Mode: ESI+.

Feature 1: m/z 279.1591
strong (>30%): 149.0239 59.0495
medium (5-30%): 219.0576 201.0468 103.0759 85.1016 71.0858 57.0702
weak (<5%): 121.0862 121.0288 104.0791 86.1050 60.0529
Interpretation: The ion is C16H23O4+. Elutes at 11.1 min. Collision energy 35.
Annotated peaks: m/z 57.0702 C4H9+; m/z 59.0495 C3H7O+; m/z 71.0858 C5H11+; m/z 85.1016 C6H13+; m/z 103.0759 C5H11O2+; m/z 149.0239 C8H5O3+
Ranked candidates for C16H22O4 [M+H]+: 0.15 Octyl hydrogen phthalate, CCCCCCCCOC(=O)c1ccccc1C(=O)O; 0.07 Diisobutyl phthalate, CC(C)COC(=O)c1ccccc1C(=O)OCC(C)C; 0.05 Dibutyl phthalate, CCCCOC(=O)c1ccccc1C(=O)OCCCC; 0.73 none of these

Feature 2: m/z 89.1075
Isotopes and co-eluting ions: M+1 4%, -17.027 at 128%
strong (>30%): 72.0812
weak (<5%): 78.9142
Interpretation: Ion C4H13N2+, likely [M+H]+ of C4H12N2; structure open. Elutes at 9.5 min. Collision energy 35.
Annotated peaks: m/z 72.0812 C4H10N+ (NH3 lost)
Ranked candidates for C4H12N2 [M+H]+: 0.16 Putrescine, NCCCCN; 0.04 1,1-Dimethylethylenediamine, CN(C)CCN; 0.03 N'-methylpropane-1,3-diamine, CNCCCN; 0.03 N-Ethylethylenediamine, CCNCCN; 0.74 none of these

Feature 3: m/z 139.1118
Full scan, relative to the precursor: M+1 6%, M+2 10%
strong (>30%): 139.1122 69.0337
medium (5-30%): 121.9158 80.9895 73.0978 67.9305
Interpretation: The ion is C9H15O+. Elutes at 10.8 min. Collision energy 35.
Annotated peaks: m/z 69.0337 C4H5O+ (C5H10 lost); m/z 139.1122 precursor
Ranked candidates for C9H14O [M+H]+: 0.37 Isophorone, CC1=CC(=O)CC(C)(C)C1; 0.63 none of these

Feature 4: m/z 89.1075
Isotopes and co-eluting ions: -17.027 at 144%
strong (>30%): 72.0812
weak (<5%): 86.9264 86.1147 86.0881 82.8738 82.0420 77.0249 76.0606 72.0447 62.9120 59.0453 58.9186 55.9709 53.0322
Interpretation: Ion C4H13N2+, likely [M+H]+ of C4H12N2; structure open. Likely class: Organonitrogen compounds. Elutes at 11.7 min. Collision energy 35.
Annotated peaks: m/z 72.0812 C4H10N+ (NH3 lost)
Ranked candidates for C4H12N2 [M+H]+: 0.43 Putrescine, NCCCCN; 0.04 1,1-Dimethylethylenediamine, CN(C)CCN; 0.53 none of these

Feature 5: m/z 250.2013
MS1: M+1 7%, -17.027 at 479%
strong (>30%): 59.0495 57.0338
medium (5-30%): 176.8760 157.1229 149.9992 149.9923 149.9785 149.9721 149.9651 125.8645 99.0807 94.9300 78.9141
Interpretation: The ion is C12H28NO4+. This ion alone may not settle the call. Elutes at 11.6 min. Collision energy 35.
Annotated peaks: m/z 57.0338 C3H5O+; m/z 59.0495 C3H7O+; m/z 99.0807 C6H11O+; m/z 157.1229 C9H17O2+ (C3H11NO2 lost)

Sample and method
Organism: Vibrio cholerae
Mass spectrometer: Thermo Fusion Orbitrap
Material: bacterial cells
Method: hilic pos
Strain: N16961 background
Sample: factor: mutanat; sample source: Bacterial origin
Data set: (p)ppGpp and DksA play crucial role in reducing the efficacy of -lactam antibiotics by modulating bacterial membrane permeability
